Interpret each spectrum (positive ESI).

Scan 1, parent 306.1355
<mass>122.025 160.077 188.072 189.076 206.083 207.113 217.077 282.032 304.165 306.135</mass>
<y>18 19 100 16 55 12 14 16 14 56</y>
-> Best ion formula, uncertain: C16H20NO5+. (p = 0.82). RT 87 s.
Fragment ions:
122.025: C6H4NO2+
160.077: C10H10NO+
188.072: C11H10NO2+
206.083: C11H12NO3+
306.135: C16H20NO5+ precursor

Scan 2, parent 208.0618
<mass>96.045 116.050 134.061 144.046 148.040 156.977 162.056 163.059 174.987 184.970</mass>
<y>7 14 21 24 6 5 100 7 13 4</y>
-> Likely formula C10H9NO4 ([M+H]+, ion C10H10NO4+). Class: Indoles and derivatives. (p = 0.97). RT 96 s.
Chance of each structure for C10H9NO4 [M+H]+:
2-(7-hydroxy-2-oxo-1,3-dihydroindol-3-yl)acetic acid, O=C(O)CC1C(=O)Nc2c(O)cccc21: 14%
2-(6-hydroxy-2-oxo-1,3-dihydroindol-3-yl)acetic acid, O=C(O)CC1C(=O)Nc2cc(O)ccc21: 5%
2-(5-hydroxy-2-oxo-1,3-dihydroindol-3-yl)acetic acid, O=C(O)CC1C(=O)Nc2ccc(O)cc21 (in silico): 3%
not listed: 78%
Fragment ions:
96.045: C5H6NO+
116.050: C8H6N+
134.061: C8H8NO+
144.046: C9H6NO+
148.040: C8H6NO2+
162.056: C9H8NO2+

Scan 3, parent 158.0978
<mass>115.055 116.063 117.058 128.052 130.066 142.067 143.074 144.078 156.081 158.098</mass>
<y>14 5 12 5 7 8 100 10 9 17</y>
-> Composition C11H12N+; not identified further. Possibly formed in the source. (p = 1.00). RT 102 s.
Fragment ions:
115.055: C9H7+
117.058: C8H7N+•
128.052: C9H6N+
130.066: C9H8N+
142.067: C10H8N+
143.074: C10H9N+•
158.098: C11H12N+ precursor

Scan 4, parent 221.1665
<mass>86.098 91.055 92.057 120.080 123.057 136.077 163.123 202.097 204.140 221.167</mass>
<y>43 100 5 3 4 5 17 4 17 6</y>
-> Likely formula C13H20N2O ([M+H]+, ion C13H21N2O+). (p = 0.96). RT 105 s.
Chance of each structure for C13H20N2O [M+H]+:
N-(5-aminopentyl)-2-phenylacetamide, NCCCCCNC(=O)Cc1ccccc1 (in silico): 22%
not listed: 78%
Fragment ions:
86.098: C5H12N+
91.055: C7H7+
136.077: C8H10NO+
163.123: C10H15N2+
204.140: C13H18NO+
221.167: C13H21N2O+ precursor

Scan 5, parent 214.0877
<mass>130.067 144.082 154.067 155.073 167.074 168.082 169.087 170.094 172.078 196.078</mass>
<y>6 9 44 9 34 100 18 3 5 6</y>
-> Likely formula C13H11NO2 ([M+H]+, ion C13H12NO2+). (p = 0.95). RT 111 s.
Chance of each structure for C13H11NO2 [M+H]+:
5-(1H-indol-3-yl)penta-2,4-dienoic acid, O=C(O)C=CC=Cc1c[nH]c2ccccc12: 5%
2-(3H-pyrrolo[1,2-a]indol-3-yl)acetic acid, O=C(O)CC1C=Cn2c1cc1ccccc12: 5%
not listed: 90%
Fragment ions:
130.067: C9H8N+
144.082: C10H10N+
154.067: C11H8N+
167.074: C12H9N+•
168.082: C12H10N+
172.078: C11H10NO+
196.078: C13H10NO+

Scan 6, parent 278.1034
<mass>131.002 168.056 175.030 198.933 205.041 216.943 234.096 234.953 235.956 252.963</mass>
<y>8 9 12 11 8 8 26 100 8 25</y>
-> Unknown. RT 139 s.

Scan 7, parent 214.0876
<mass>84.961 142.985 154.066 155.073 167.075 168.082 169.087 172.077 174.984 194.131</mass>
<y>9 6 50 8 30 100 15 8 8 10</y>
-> Likely formula C13H11NO2 ([M+H]+, ion C13H12NO2+). (p = 0.92). RT 140 s.
Fragment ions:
154.066: C11H8N+
167.075: C12H9N+•
168.082: C12H10N+
172.077: C11H10NO+

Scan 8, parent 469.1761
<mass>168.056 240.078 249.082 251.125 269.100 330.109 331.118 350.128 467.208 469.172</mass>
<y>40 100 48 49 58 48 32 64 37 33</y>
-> Unassigned. RT 143 s.

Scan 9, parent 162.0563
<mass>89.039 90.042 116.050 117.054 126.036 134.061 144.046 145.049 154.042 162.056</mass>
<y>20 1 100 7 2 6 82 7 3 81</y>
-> Likely formula C9H7NO2 ([M+H]+, ion C9H8NO2+). (p = 0.99). RT 151 s.
Fragment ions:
89.039: C7H5+
116.050: C8H6N+
134.061: C8H8NO+
144.046: C9H6NO+
162.056: C9H8NO2+ precursor

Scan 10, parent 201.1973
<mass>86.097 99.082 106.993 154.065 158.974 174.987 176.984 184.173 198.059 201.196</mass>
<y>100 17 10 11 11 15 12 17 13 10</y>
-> Likely formula C11H24N2O ([M+H]+, ion C11H25N2O+). (p = 0.98). RT 154 s.
Fragment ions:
86.097: C5H12N+
99.082: C6H11O+
201.196: C11H25N2O+ precursor

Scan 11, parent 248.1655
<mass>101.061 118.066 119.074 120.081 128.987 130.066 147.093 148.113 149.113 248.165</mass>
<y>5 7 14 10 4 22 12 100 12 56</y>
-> Composition C15H22NO2+; not identified further. (p = 1.00). RT 160 s.
Fragment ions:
101.061: C5H9O2+
118.066: C8H8N+
119.074: C8H9N+•
120.081: C8H10N+
130.066: C9H8N+
148.113: C10H14N+
248.165: C15H22NO2+ precursor

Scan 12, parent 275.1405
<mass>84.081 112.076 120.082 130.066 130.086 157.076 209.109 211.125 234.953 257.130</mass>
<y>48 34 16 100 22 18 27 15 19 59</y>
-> Likely formula C15H18N2O3 ([M+H]+, ion C15H19N2O3+). (p = 0.95). RT 163 s.
Chance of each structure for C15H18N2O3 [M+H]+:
O=C(O)CCCCNCC(=O)c1c[nH]c2ccccc12 (in silico): 11%
not listed: 89%
Fragment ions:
84.081: C5H10N+
112.076: C6H10NO+
120.082: C8H10N+
130.066: C9H8N+
157.076: C10H9N2+
209.109: C14H13N2+
211.125: C14H15N2+
257.130: C15H17N2O2+

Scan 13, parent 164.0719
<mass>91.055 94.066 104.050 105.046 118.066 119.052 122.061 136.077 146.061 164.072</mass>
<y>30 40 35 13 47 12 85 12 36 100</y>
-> Composition C9H10NO2+; not identified further. (p = 1.00). RT 166 s.
Fragment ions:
91.055: C7H7+
94.066: C6H8N+
104.050: C7H6N+
118.066: C8H8N+
122.061: C7H8NO+
136.077: C8H10NO+
146.061: C9H8NO+
164.072: C9H10NO2+ precursor

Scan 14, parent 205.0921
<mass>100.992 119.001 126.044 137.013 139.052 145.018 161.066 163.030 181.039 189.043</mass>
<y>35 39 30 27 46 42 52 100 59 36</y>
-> No confident match or formula. RT 169 s.

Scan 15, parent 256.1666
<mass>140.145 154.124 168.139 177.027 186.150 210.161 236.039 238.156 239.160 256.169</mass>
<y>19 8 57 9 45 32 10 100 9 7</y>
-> Best ion formula, uncertain: C12H22N3O3+. (p = 0.69). RT 171 s.
Fragment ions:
140.145: C9H18N+
154.124: C9H16NO+
168.139: C10H18NO+
186.150: C10H20NO2+
210.161: C11H20N3O+
238.156: C12H20N3O2+
256.169: C12H22N3O3+ precursor

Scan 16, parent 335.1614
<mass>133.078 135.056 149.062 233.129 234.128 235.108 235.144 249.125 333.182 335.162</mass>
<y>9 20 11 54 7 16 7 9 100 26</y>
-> No annotation. RT 172 s.

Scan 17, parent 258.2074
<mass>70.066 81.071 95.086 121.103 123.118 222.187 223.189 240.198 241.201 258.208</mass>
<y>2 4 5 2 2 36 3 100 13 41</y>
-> Likely formula C14H27NO3 ([M+H]+, ion C14H28NO3+). (p = 0.94). RT 175 s.
Chance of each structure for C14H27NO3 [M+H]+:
CC1NC(CCCCCCCC(=O)O)CCC1O: 21%
not listed: 79%
Fragment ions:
81.071: C6H9+
95.086: C7H11+
222.187: C14H24NO+
240.198: C14H26NO2+
258.208: C14H28NO3+ precursor

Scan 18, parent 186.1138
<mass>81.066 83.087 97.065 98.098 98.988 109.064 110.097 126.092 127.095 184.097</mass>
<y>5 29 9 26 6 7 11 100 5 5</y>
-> Composition C9H16NO3+; not identified further. (p = 1.00). RT 176 s.
Fragment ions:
83.087: C6H11+
97.065: C6H9O+
98.098: C6H12N+
110.097: C7H12N+
126.092: C7H12NO+

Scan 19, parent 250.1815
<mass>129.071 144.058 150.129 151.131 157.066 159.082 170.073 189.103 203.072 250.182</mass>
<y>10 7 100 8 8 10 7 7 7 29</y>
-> Likely formula C15H23NO2 ([M+H]+, ion C15H24NO2+). (p = 0.93). RT 187 s.
Fragment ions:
129.071: C10H9+
150.129: C10H16N+
250.182: C15H24NO2+ precursor

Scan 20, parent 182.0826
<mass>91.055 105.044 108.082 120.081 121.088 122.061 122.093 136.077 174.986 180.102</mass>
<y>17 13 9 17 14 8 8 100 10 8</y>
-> Likely formula C9H11NO3 ([M+H]+, ion C9H12NO3+). (p = 0.96). RT 189 s.
Fragment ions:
91.055: C7H7+
108.082: C7H10N+
120.081: C8H10N+
122.061: C7H8NO+
136.077: C8H10NO+

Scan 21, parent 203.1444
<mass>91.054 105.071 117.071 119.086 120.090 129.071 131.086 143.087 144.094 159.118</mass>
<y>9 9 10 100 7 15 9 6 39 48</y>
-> Composition C14H19O+; not identified further. (p = 0.99). RT 194 s.
Fragment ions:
91.054: C7H7+
105.071: C8H9+
117.071: C9H9+
119.086: C9H11+
129.071: C10H9+
131.086: C10H11+
143.087: C11H11+
144.094: C11H12+•
159.118: C12H15+

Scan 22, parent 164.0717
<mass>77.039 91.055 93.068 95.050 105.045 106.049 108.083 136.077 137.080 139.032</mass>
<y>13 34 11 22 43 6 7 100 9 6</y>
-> Composition C9H10NO2+; not identified further. This ion alone may not settle the call. (p = 0.97). RT 206 s.
Fragment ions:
77.039: C6H5+
91.055: C7H7+
95.050: C6H7O+
136.077: C8H10NO+

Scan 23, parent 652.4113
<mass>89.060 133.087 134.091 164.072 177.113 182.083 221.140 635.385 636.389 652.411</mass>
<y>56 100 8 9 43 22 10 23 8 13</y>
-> Composition C28H62NO15+; not identified further. (p = 1.00). RT 207 s.
Fragment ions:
89.060: C4H9O2+
133.087: C6H13O3+
164.072: C9H10NO2+
177.113: C8H17O4+
182.083: C9H12NO3+
221.140: C10H21O5+
635.385: C28H59O15+
652.411: C28H62NO15+ precursor

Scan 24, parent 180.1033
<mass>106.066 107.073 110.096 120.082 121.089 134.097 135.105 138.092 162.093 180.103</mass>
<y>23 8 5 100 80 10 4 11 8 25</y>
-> Composition C10H14NO2+; not identified further. Class: Pyridines and derivatives. (p = 1.00). RT 212 s.
Fragment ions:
106.066: C7H8N+
110.096: C7H12N+
120.082: C8H10N+
121.089: C8H11N+•
134.097: C9H12N+
138.092: C8H12NO+
162.093: C10H12NO+
180.103: C10H14NO2+ precursor

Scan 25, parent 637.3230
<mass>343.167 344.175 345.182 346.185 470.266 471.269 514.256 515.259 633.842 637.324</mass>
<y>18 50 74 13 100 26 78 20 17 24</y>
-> No confident match or formula. RT 230 s.

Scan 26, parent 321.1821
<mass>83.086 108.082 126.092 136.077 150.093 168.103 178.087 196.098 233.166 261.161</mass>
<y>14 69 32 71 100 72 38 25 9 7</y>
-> Likely formula C17H24N2O4 ([M+H]+, ion C17H25N2O4+). (p = 0.90). RT 235 s.
Fragment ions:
83.086: C6H11+
108.082: C7H10N+
126.092: C7H12NO+
136.077: C8H10NO+
150.093: C9H12NO+
168.103: C9H14NO2+
178.087: C10H12NO2+
196.098: C10H14NO3+
233.166: C14H21N2O+
261.161: C15H21N2O2+

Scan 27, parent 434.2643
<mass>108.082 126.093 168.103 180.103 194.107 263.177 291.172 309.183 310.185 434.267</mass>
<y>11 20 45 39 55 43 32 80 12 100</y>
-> Composition C23H36N3O5+; not identified further. (p = 0.94). RT 237 s.
Fragment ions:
108.082: C7H10N+
126.093: C7H12NO+
168.103: C9H14NO2+
180.103: C10H14NO2+
194.107: C10H14N2O2+•
263.177: C15H23N2O2+
291.172: C16H23N2O3+
309.183: C16H25N2O4+
434.267: C23H36N3O5+ precursor

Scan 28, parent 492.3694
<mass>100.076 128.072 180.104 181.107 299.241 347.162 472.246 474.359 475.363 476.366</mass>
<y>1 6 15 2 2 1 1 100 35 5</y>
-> Likely formula C29H49NO5 ([M+H]+, ion C29H50NO5+). (p = 0.90). RT 239 s.
Fragment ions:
128.072: C6H10NO2+
180.104: C10H14NO2+
474.359: C29H48NO4+

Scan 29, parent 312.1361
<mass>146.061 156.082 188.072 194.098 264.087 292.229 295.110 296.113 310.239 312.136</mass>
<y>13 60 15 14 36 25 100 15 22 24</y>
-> Composition C17H18N3O3+; not identified further. (p = 0.99). RT 240 s.
Fragment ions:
146.061: C9H8NO+
156.082: C11H10N+
188.072: C11H10NO2+
194.098: C14H12N+
295.110: C17H15N2O3+
312.136: C17H18N3O3+ precursor

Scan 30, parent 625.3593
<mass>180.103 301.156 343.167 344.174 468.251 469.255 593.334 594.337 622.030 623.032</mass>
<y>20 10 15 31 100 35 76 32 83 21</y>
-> Likely formula C34H48N4O7 ([M+H]+, ion C34H49N4O7+). (p = 0.94). RT 243 s.
Fragment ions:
180.103: C10H14NO2+
301.156: C17H21N2O3+
343.167: C19H23N2O4+
344.174: C16H26NO7+
468.251: C26H34N3O5+
593.334: C33H45N4O6+

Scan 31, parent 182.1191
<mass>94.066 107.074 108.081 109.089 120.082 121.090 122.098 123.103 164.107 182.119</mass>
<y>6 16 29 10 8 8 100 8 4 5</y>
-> Composition C10H16NO2+; not identified further. (p = 0.97). RT 262 s.
Fragment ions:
94.066: C6H8N+
107.074: C7H9N+•
108.081: C7H10N+
120.082: C8H10N+
122.098: C8H12N+
182.119: C10H16NO2+ precursor

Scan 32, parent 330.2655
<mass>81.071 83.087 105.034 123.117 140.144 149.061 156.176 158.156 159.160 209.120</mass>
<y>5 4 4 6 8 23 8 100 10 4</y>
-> Likely formula C18H35NO4 ([M+H]+, ion C18H36NO4+). (p = 0.73). RT 267 s.
Fragment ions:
81.071: C6H9+
123.117: C9H15+
140.144: C9H18N+
149.061: C9H9O2+
156.176: C10H22N+
158.156: C9H20NO+

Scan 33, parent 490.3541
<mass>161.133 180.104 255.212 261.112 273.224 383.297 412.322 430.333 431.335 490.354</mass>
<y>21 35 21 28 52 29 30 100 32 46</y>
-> Likely formula C29H47NO5 ([M+H]+, ion C29H48NO5+). Class: Steroids and steroid derivatives. (p = 0.91). RT 277 s.
Chance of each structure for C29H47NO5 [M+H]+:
CC(=O)OC1CC(CO)CNC12OC1CC3C4CCC5CC(O)CCC5(C)C4CCC3(C)C1C2C (in silico): 15%
CC(=O)OC1CCC2(C)C(CCC3C2CCC2(C)C3CC3OC4(NCC(CO)CC4O)C(C)C32)C1 (in silico): 3%
not listed: 82%
Fragment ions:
161.133: C12H17+
180.104: C10H14NO2+
255.212: C19H27+
273.224: C19H29O+
383.297: C26H39O2+
430.333: C27H44NO3+
490.354: C29H48NO5+ precursor

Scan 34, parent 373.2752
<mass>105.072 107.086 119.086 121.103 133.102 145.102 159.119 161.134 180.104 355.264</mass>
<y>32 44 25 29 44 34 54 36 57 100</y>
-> Composition C24H37O3+; not identified further. Class: Steroids and steroid derivatives. (p = 0.99). RT 279 s.
Chance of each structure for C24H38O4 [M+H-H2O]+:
CC(CCC(=O)O)C1CCC2C3CC(=O)C4CC(O)CCC4(C)C3CCC12C: 7%
3beta,7alpha-Dihydroxychol-4-en-24-oic Acid, CC(CCC(=O)O)C1CCC2C3C(O)CC4=CC(O)CCC4(C)C3CCC12C: 4%
not listed: 89%
Fragment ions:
105.072: C8H9+
107.086: C8H11+
119.086: C9H11+
121.103: C9H13+
133.102: C10H13+
145.102: C11H13+
159.119: C12H15+
161.134: C12H17+
355.264: C24H35O2+

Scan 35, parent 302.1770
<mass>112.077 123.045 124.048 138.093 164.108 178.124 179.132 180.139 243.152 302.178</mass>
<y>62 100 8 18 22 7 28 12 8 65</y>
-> Likely formula C18H23NO3 ([M+H]+, ion C18H24NO3+). (p = 0.92). RT 288 s.
Chance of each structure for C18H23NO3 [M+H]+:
O=C(C=CC=CCCc1ccc(O)c(O)c1)N1CCCCC1 (in silico): 19%
not listed: 81%
Fragment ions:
112.077: C6H10NO+
123.045: C7H7O2+
138.093: C8H12NO+
164.108: C10H14NO+
178.124: C11H16NO+
179.132: C11H17NO+•
302.178: C18H24NO3+ precursor

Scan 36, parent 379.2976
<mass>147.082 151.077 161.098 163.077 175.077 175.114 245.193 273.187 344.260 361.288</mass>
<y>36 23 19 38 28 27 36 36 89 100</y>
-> Likely formula C22H38N2O3 ([M+H]+, ion C22H39N2O3+). (p = 0.77). RT 288 s.
Fragment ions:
147.082: C10H11O+
151.077: C9H11O2+
161.098: C11H13O+
163.077: C10H11O2+
175.077: C11H11O2+
175.114: C12H15O+
245.193: C17H25O+
344.260: C22H34NO2+
361.288: C22H37N2O2+

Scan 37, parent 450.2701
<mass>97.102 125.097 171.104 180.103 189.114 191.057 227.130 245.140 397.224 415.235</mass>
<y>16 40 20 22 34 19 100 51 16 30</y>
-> Composition C21H40NO9+; not identified further. (p = 1.00). RT 290 s.
Fragment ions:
97.102: C7H13+
125.097: C8H13O+
171.104: C9H15O3+
180.103: C10H14NO2+
189.114: C9H17O4+
191.057: C7H11O6+
227.130: C12H19O4+
245.140: C12H21O5+
397.224: C21H33O7+
415.235: C21H35O8+

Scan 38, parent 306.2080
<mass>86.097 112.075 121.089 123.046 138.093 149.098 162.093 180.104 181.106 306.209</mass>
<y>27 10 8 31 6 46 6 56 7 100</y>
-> The ion is best explained as C18H28NO3+. RT 300 s.
Fragment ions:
86.097: C5H12N+
121.089: C8H11N+•
123.046: C7H7O2+
138.093: C8H12NO+
149.098: C10H13O+
162.093: C10H12NO+
180.104: C10H14NO2+
306.209: C18H28NO3+ precursor

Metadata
Organism: Homo sapiens
Mass spectrometer: impact
Sample: method: C18 RP-UHPLC, positive mode, Bruker Maxis Impact; material: Stool
Study: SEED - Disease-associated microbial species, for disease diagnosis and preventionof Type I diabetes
